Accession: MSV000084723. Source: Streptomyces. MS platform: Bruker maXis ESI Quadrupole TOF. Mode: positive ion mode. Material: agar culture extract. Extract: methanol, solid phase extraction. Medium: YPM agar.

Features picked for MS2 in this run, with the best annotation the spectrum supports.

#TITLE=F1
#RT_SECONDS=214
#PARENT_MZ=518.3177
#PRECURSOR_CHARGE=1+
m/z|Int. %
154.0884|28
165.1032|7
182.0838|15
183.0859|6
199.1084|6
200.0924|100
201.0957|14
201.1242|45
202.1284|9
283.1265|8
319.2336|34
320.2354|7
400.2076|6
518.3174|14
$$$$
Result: C23H44N5O8+; most likely C23H43N5O8 as [M+H]+. No structure assigned.
Ranked candidates for C23H43N5O8 [M+H]+: NCCCCCN(O)C(=O)CCC(=O)NCCCCCN(O)C(=O)CCC(=O)NCCCCC(=O)O (in silico): 0.09 | CC(C)C(NC(=O)CCC(=O)N(O)CCCCCNC(=O)CCC(=O)N(O)CCCCCN)C(=O)O (in silico): 0.08 | none of these: 0.83
Peaks: 518.3174 = C23H44N5O8+ (precursor) | 400.2076 = C18H30N3O7+ | 319.2336 = C14H31N4O4+ | 201.1242 = C9H17N2O3+ | 199.1084 = C9H15N2O3+ | 165.1032 = C9H13N2O+ | 154.0884 = C8H12NO2+

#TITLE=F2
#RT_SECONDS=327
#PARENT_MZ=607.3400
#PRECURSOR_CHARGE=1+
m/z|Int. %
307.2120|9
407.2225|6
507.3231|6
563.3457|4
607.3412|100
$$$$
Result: C27H48N6NaO8+; most likely C27H48N6O8 as [M+Na]+. No structure assigned.
Ranked candidates for C27H48N6O8 [M+Na]+: dehydroxynocardamine, O=C1CCC(O)=NCCCCCN=C(O)CCC(O)=NCCCCCN(O)C(=O)CCC(O)=NCCCCCN1O: 0.20 | O=C1CCC(=O)NCCCCCN(O)C(=O)CCC(=O)NCCCCCNC(=O)CCC(=O)N(O)CCCCCN1 (in silico): 0.04 | none of these: 0.76

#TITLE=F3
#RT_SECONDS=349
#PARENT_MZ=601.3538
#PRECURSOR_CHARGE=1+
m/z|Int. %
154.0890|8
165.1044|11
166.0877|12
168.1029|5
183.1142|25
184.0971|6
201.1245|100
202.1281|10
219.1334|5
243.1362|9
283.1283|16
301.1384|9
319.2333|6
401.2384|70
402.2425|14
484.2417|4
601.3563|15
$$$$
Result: C27H48N6O9, seen as [M+H]+. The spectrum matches deferrioxamine E, O=C1CCC(=O)N(O)CCCCCNC(=O)CCC(=O)N(O)CCCCCNC(=O)CCC(=O)N(O)CCCCCN1 (MSI level 2).
Peaks: 601.3563 = C27H49N6O9+ (precursor) | 319.2333 = C14H31N4O4+ | 201.1245 = C9H17N2O3+ | 183.1142 = C9H15N2O2+ | 168.1029 = C9H14NO2+ | 166.0877 = C9H12NO2+ | 165.1044 = C9H13N2O+

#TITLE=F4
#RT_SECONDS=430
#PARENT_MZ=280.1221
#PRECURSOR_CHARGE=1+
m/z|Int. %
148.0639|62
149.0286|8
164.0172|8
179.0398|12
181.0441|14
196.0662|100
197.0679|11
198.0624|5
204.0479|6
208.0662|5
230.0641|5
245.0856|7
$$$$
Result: C12H18N5OS+; most likely C12H17N5OS as [M+H]+. No structure assigned. Likely class: Imidazopyrimidines.
Peaks: 245.0856 = C12H13N4S+ | 208.0662 = C8H10N5S+ | 196.0662 = C7H10N5S+ | 181.0441 = C8H9N2OS+ | 179.0398 = C7H7N4S+ | 164.0172 = C8H6NOS+

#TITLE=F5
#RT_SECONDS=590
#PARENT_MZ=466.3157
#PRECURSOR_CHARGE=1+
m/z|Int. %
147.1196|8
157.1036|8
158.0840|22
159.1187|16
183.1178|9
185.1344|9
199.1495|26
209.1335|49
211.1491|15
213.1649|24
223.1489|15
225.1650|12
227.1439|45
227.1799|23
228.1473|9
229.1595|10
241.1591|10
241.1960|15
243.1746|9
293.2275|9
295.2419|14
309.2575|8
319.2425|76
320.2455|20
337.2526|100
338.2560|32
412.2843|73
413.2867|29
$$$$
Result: Formula C26H43NO6, ion [M+H]+. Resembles glycocholic acid (C1C(O)C2C(CC(O)C3(C)C(C(C)CCC(=O)NCC(=O)O)CCC23)C2(C)CCC(O)CC12) but not peak for peak; possibly an isomer. (Steroids and steroid derivatives).
Peaks: 412.2843 = C26H38NO3+ | 337.2526 = C24H33O+ | 319.2425 = C24H31+ | 243.1746 = C17H23O+ | 241.1960 = C18H25+ | 241.1591 = C17H21O+ | 229.1595 = C16H21O+ | 227.1799 = C17H23+ | 227.1439 = C16H19O+ | 225.1650 = C17H21+ | 223.1489 = C17H19+ | 213.1649 = C16H21+ | 211.1491 = C16H19+ | 209.1335 = C16H17+ | 199.1495 = C15H19+ | 185.1344 = C14H17+ | 183.1178 = C14H15+ | 159.1187 = C12H15+
